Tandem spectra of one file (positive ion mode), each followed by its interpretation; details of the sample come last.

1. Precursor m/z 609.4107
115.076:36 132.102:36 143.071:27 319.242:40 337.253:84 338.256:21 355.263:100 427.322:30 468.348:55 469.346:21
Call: Composition C33H57N2O8+; not identified further. tR 833 s.
Annotated peaks: 468.348 C30H46NO3+; 427.322 C28H43O3+; 355.263 C24H35O2+; 319.242 C24H31+; 132.102 C6H14NO2+; 115.076 C6H11O2+

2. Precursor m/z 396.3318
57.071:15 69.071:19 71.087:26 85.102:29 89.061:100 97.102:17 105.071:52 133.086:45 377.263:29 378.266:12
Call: Likely formula C20H42O6 ([M+NH4]+, ion C20H46NO6+). Class: Organooxygen compounds. tR 836 s.
Chance of each structure for C20H42O6 [M+NH4]+: 2-[2-[2-[2-(2-decoxyethoxy)ethoxy]ethoxy]ethoxy]ethanol, CCCCCCCCCCOCCOCCOCCOCCOCCO (28%); CCCCCCC(C)CCOCCOCCOCCOCCOCCO (4%); CCCCCCCC(C)COCCOCCOCCOCCOCCO (4%); not listed (64%)
Annotated peaks: 133.086 C6H13O3+; 105.071 C8H9+; 97.102 C7H13+; 89.061 C4H9O2+; 85.102 C6H13+; 71.087 C5H11+; 69.071 C5H9+; 57.071 C4H9+

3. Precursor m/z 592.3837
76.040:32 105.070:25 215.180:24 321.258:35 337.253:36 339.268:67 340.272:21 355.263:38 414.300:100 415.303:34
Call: Likely formula C33H53NO8 ([M+H]+, ion C33H54NO8+). tR 836 s.
Chance of each structure for C33H53NO8 [M+H]+: CC(CCC(=O)NCC(=O)O)C1CCC2C3CCC4CC(OC(=O)CCCCCC(=O)O)CCC4(C)C3CC(O)C12C (in silico) (7%); CC(CCC(=O)NCC(=O)O)C1CCC2C3C(O)CC4CC(OC(=O)CCCCCC(=O)O)CCC4(C)C3CCC12C (in silico) (3%); not listed (90%)
Annotated peaks: 414.300 C26H40NO3+; 355.263 C24H35O2+; 339.268 C24H35O+; 337.253 C24H33O+; 321.258 C24H33+; 215.180 C16H23+; 105.070 C8H9+; 76.040 C2H6NO2+

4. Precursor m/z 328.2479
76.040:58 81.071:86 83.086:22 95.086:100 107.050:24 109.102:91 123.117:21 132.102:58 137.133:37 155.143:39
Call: Likely formula C18H33NO4 ([M+H]+, ion C18H34NO4+). tR 838 s.
Annotated peaks: 155.143 C10H19O+; 137.133 C10H17+; 132.102 C6H14NO2+; 123.117 C9H15+; 109.102 C8H13+; 107.050 C7H7O+; 95.086 C7H11+; 83.086 C6H11+; 81.071 C6H9+; 76.040 C2H6NO2+

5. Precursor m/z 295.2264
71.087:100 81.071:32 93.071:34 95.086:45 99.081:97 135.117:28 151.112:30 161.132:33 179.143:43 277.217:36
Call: C18H30O3, seen as [M+H]+: FA 18:3;O. tR 840 s.
Annotated peaks: 277.217 C18H29O2+ (H2O lost); 179.143 C12H19O+; 161.132 C12H17+; 151.112 C10H15O+; 135.117 C10H15+; 99.081 C6H11O+; 95.086 C7H11+; 93.071 C7H9+; 81.071 C6H9+; 71.087 C5H11+

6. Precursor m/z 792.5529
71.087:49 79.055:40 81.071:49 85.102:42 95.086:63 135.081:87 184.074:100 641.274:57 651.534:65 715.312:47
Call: Composition C45H79NO8P+; not identified further. tR 840 s.
Annotated peaks: 184.074 C5H15NO4P+; 135.081 C9H11O+; 95.086 C7H11+; 85.102 C6H13+; 81.071 C6H9+; 79.055 C6H7+; 71.087 C5H11+

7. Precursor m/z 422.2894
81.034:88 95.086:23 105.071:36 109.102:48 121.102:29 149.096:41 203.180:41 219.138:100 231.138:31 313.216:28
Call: Likely formula C24H36O5 ([M+NH4]+, ion C24H40NO5+). tR 843 s.
Annotated peaks: 313.216 C21H29O2+; 231.138 C15H19O2+; 219.138 C14H19O2+; 203.180 C15H23+; 149.096 C10H13O+; 121.102 C9H13+; 109.102 C8H13+; 105.071 C8H9+; 95.086 C7H11+; 81.034 C5H5O+

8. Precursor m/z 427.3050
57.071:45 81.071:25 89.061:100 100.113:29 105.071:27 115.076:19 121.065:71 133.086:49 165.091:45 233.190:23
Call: Likely formula C24H42O6 ([M+H]+, ion C24H43O6+). tR 846 s.
Chance of each structure for C24H42O6 [M+H]+: CC(C)(C)CC(C)(C)c1ccc(OCCOCCOCCOCCOCCO)cc1 (43%); not listed (57%)
Annotated peaks: 233.190 C16H25O+; 165.091 C10H13O2+; 121.065 C8H9O+; 115.076 C6H11O2+; 105.071 C8H9+; 81.071 C6H9+; 57.071 C4H9+

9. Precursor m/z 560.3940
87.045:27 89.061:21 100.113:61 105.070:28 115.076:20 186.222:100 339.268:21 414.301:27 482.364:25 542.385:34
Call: Best ion formula, uncertain: C33H54NO6+. tR 847 s.
Annotated peaks: 542.385 C33H52NO5+ (H2O lost); 482.364 C31H48NO3+ (C2H6O3 lost); 414.301 C26H40NO3+; 339.268 C24H35O+; 186.222 C12H28N+; 115.076 C6H11O2+; 105.070 C8H9+; 100.113 C6H14N+; 87.045 C4H7O2+

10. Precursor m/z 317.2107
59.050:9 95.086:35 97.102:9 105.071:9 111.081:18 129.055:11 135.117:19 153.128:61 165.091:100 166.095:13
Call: Composition C20H29O3+; not identified further. tR 848 s.
Annotated peaks: 165.091 C10H13O2+; 153.128 C10H17O+; 135.117 C10H15+; 129.055 C6H9O3+; 111.081 C7H11O+; 105.071 C8H9+; 97.102 C7H13+; 95.086 C7H11+; 59.050 C3H7O+

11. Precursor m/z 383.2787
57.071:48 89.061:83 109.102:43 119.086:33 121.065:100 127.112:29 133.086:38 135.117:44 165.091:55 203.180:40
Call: Likely formula C22H38O5 ([M+H]+, ion C22H39O5+). tR 849 s.
Annotated peaks: 203.180 C15H23+; 165.091 C10H13O2+; 135.117 C10H15+; 127.112 C8H15O+; 121.065 C8H9O+; 119.086 C9H11+; 109.102 C8H13+; 57.071 C4H9+

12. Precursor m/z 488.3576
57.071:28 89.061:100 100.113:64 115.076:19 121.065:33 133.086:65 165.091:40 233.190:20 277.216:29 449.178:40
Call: Composition C26H50NO7+; not identified further. Class: Benzene and substituted derivatives. tR 852 s.
Annotated peaks: 233.190 C16H25O+; 165.091 C10H13O2+; 121.065 C8H9O+; 115.076 C6H11O2+; 57.071 C4H9+

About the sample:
Organism: Fusarium fujikuroi
Acquired on: Q Exactive
Medium: high-nitrogen ICI medium (60 mM NH4NO3)
Material: culture extract
Treatment: unconditioned medium control
Data set: Fusarium
